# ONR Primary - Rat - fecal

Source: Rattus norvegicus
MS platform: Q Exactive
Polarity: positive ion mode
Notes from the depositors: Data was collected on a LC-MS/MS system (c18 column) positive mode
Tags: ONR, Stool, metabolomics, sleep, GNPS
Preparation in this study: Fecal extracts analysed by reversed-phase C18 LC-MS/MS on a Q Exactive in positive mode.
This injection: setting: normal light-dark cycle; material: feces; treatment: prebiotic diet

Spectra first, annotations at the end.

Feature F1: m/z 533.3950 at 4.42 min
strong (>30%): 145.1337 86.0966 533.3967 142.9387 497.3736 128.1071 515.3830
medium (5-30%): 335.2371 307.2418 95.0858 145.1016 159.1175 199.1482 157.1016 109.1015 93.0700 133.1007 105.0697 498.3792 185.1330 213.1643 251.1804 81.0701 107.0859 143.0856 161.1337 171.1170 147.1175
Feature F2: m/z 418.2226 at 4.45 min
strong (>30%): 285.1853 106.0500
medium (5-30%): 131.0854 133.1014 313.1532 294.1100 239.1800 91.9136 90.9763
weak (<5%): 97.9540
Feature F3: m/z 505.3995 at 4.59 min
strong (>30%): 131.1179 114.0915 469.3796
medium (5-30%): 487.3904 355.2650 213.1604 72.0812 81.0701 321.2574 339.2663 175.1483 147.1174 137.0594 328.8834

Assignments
F1 (533.3950): Ion C31H53N2O5+, likely [M+H]+ of C31H52N2O5; structure open.
Chance of each structure for C31H52N2O5 [M+H]+: CC(=O)NCCCCCNC(=O)C=CC(C)C1CCC2C3C(O)C(O)C4CC(O)CCC4(C)C3CCC12C (in silico): 12%; CC(=O)NCCCCCNC(=O)CCC(C)C1CCC2C3C(O)CC4CC(=O)CCC4(C)C3CC(O)C12C (in silico): 10%; not listed: 78%
Fragment ions: m/z 81.0701 C6H9+; m/z 86.0966 C5H12N+; m/z 93.0700 C7H9+; m/z 95.0858 C7H11+; m/z 105.0697 C8H9+; m/z 107.0859 C8H11+; m/z 109.1015 C8H13+; m/z 128.1071 C7H14NO+; m/z 133.1007 C10H13+; m/z 143.0856 C11H11+; m/z 145.1016 C11H13+; m/z 145.1337 C7H17N2O+; m/z 147.1175 C11H15+; m/z 157.1016 C12H13+; m/z 159.1175 C12H15+; m/z 171.1170 C13H15+; m/z 185.1330 C14H17+; m/z 199.1482 C15H19+; m/z 213.1643 C16H21+; m/z 251.1804 C19H23+; m/z 497.3736 C31H49N2O3+ loss of 2 H2O; m/z 515.3830 C31H51N2O4+ loss of H2O; m/z 533.3967 precursor
F2 (418.2226): Composition C23H32NO6+; not identified further.
Fragment ions: m/z 106.0500 C3H8NO3+; m/z 131.0854 C10H11+; m/z 133.1014 C10H13+; m/z 239.1800 C18H23+; m/z 285.1853 C19H25O2+; m/z 313.1532 C15H23NO6+•
F3 (505.3995): Ion C30H53N2O4+, likely [M+H]+ of C30H52N2O4; structure open.
Chance of each structure for C30H52N2O4 [M+H]+: CC(=O)NCCCCNC(=O)CCC(C)C1CCC2C3CCC4CC(O)CCC4(C)C3CC(O)C12C (in silico): 17%; CC(=O)NCCCCNC(=O)CCC(C)C1CCC2C3CC(O)C4CC(O)CCC4(C)C3CCC12C (in silico): 3%; not listed: 80%
Fragment ions: m/z 72.0812 C4H10N+; m/z 81.0701 C6H9+; m/z 114.0915 C6H12NO+; m/z 131.1179 C6H15N2O+; m/z 137.0594 C8H9O2+; m/z 147.1174 C11H15+; m/z 175.1483 C13H19+; m/z 213.1604 C11H21N2O2+; m/z 469.3796 C30H49N2O2+ loss of 2 H2O; m/z 487.3904 C30H51N2O3+ loss of H2O
